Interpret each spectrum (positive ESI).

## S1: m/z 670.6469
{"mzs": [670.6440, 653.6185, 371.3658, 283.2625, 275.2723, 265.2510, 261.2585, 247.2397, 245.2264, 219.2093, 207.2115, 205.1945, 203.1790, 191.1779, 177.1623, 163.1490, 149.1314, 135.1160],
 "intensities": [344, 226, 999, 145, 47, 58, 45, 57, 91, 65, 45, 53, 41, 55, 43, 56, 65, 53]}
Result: Likely formula C45H80O2 ([M+NH4]+, ion C45H84NO2+). Likely class: Steroids and steroid derivatives. (p = 0.99). tR 671 s.
Candidates for C45H80O2 [M+NH4]+, with the chance of each: CCCCCCCCC=CCCCCCCCC(=O)OCC(C)CCCC(C)C1CCC2C3CCC4CCCCC4(C)C3CCC12C, p=0.12; CCCCCCCCC=CCCCCCCCC(=O)OC1CCC2(C)C(CCC3C2CCC2(C)C(C(C)CCCC(C)C)CCC32)C1, p=0.10; CCCCCCCCC=CCCCCCCCC(=O)OC12CCCCC1(C)C1CCC3(C)C(C(C)CCCC(C)C)CCC3C1CC2, p=0.03; CCCCCCCCC=CCCCCCCCC(=O)OC1CCCC2CCC3C4CCC(C(C)CCCC(C)C)C4(C)CCC3C21C, p=0.03; none of these, p=0.72
Assigned peaks: 135.1160 = C10H15+; 163.1490 = C12H19+; 203.1790 = C15H23+; 205.1945 = C15H25+; 207.2115 = C15H27+; 245.2264 = C18H29+; 261.2585 = C19H33+; 275.2723 = C20H35+; 283.2625 = C18H35O2+; 371.3658 = C27H47+; 670.6440 = C45H84NO2+ precursor

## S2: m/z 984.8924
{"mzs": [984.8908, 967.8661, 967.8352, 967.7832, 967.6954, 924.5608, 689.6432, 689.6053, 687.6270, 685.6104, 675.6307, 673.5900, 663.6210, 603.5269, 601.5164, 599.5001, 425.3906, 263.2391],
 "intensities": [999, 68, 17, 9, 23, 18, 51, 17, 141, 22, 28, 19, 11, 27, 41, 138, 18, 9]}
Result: triacylglycerol; TG 60:4; C63H114O6; [M+NH4]+. tR 677 s.
Assigned peaks: 599.5001 = C39H67O4+; 601.5164 = C39H69O4+; 603.5269 = C38H69NO4+•; 675.6307 = C44H83O4+; 685.6104 = C45H81O4+; 687.6270 = C45H83O4+; 689.6053 = C44H81O5+; 689.6432 = C45H85O4+; 967.8661 = C63H115O6+ (NH3 lost); 984.8908 = C63H118NO6+ precursor

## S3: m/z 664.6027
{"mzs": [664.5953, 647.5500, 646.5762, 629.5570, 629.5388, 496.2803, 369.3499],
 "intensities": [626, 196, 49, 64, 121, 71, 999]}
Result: CE 18:3, C45H74O2, [M+NH4]+; cholesteryl ester by its class-specific fragments. The chain is known only by its carbons and double bonds. tR 675 s.
Assigned peaks: 369.3499 = C27H45+

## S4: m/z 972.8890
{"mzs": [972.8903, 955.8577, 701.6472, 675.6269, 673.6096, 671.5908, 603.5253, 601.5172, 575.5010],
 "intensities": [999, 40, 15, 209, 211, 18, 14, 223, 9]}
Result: [M+NH4]+ of TG 59:3, C62H114O6 (rule-based lipid annotation). Sum composition; the individual chains are not resolved. tR 677 s.
Assigned peaks: 575.5010 = C37H67O4+; 601.5172 = C39H69O4+; 673.6096 = C44H81O4+; 675.6269 = C44H83O4+; 701.6472 = C46H85O4+; 972.8903 = C62H118NO6+ precursor

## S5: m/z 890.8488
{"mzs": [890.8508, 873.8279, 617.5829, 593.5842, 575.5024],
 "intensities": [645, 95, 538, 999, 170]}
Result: Best ion formula, uncertain: C57H112NO5+. tR 681 s.
Assigned peaks: 593.5842 = C39H77O3+; 873.8279 = C57H109O5+ (NH3 lost); 890.8508 = C57H112NO5+ precursor

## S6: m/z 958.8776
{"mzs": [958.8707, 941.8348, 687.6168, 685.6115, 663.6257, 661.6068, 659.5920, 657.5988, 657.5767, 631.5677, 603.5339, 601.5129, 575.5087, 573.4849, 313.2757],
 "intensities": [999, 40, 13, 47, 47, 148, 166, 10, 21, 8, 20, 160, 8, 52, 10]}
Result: triacylglycerol; TG 58:3; C61H112O6; [M+NH4]+. tR 672 s.
Assigned peaks: 313.2757 = C19H37O3+; 573.4849 = C37H65O4+; 603.5339 = C39H71O4+; 631.5677 = C41H75O4+; 663.6257 = C43H83O4+; 685.6115 = C45H81O4+; 958.8707 = C61H116NO6+ precursor

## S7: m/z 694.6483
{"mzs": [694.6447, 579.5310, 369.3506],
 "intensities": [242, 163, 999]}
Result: Level 3: CE 20:2 | C47H80O2 | [M+NH4]+. tR 666 s.
Assigned peaks: 369.3506 = C27H45+; 694.6447 = C47H84NO2+ precursor

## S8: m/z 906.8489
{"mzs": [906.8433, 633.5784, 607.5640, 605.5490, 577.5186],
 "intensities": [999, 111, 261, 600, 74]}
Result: triacylglycerol; TG 54:1; C57H108O6; [M+NH4]+. tR 669 s.
Assigned peaks: 577.5186 = C37H69O4+; 605.5490 = C39H73O4+; 607.5640 = C39H75O4+; 633.5784 = C41H77O4+; 906.8433 = C57H112NO6+ precursor

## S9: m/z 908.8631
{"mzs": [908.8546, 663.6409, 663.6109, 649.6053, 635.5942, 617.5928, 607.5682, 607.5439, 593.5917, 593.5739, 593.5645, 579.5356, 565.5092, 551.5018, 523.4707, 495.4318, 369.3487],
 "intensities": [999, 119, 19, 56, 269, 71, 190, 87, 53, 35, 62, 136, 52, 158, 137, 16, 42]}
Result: Formula only (level 4): ion C57H114NO6+; adduct uncertain. tR 681 s.
Assigned peaks: 523.4707 = C33H63O4+; 551.5018 = C35H67O4+; 579.5356 = C37H71O4+; 607.5682 = C39H75O4+; 635.5942 = C41H79O4+; 908.8546 = C57H114NO6+ precursor

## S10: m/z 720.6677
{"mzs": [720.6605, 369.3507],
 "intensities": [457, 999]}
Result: Composition C49H86NO2+; not identified further. Likely class: Steroids and steroid derivatives. (p = 1.00). tR 668 s.
Assigned peaks: 369.3507 = C27H45+; 720.6605 = C49H86NO2+ precursor

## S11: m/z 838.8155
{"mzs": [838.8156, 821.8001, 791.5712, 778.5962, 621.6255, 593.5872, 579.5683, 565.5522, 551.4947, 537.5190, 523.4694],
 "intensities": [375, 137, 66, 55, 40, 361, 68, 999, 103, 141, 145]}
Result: Best ion formula, uncertain: C53H108NO5+. tR 676 s.
Assigned peaks: 565.5522 = C37H73O3+; 579.5683 = C38H75O3+; 593.5872 = C39H77O3+; 821.8001 = C53H105O5+ (NH3 lost); 838.8156 = C53H108NO5+ precursor

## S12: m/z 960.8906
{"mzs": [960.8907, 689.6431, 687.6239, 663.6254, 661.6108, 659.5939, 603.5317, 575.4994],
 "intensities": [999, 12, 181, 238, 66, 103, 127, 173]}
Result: [M+NH4]+ of TG 58:2, C61H114O6 (rule-based lipid annotation). tR 684 s.
Assigned peaks: 603.5317 = C39H71O4+; 659.5939 = C43H79O4+; 661.6108 = C43H81O4+; 663.6254 = C43H83O4+; 689.6431 = C45H85O4+; 960.8907 = C61H118NO6+ precursor

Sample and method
Study design: Plasma lipidomics of patients with metabolic syndrome across several clinic visits, compared with control subjects. Pooled plasma, experiment pools and lipid standards serve as quality controls.
Run type: pooled QC
Title: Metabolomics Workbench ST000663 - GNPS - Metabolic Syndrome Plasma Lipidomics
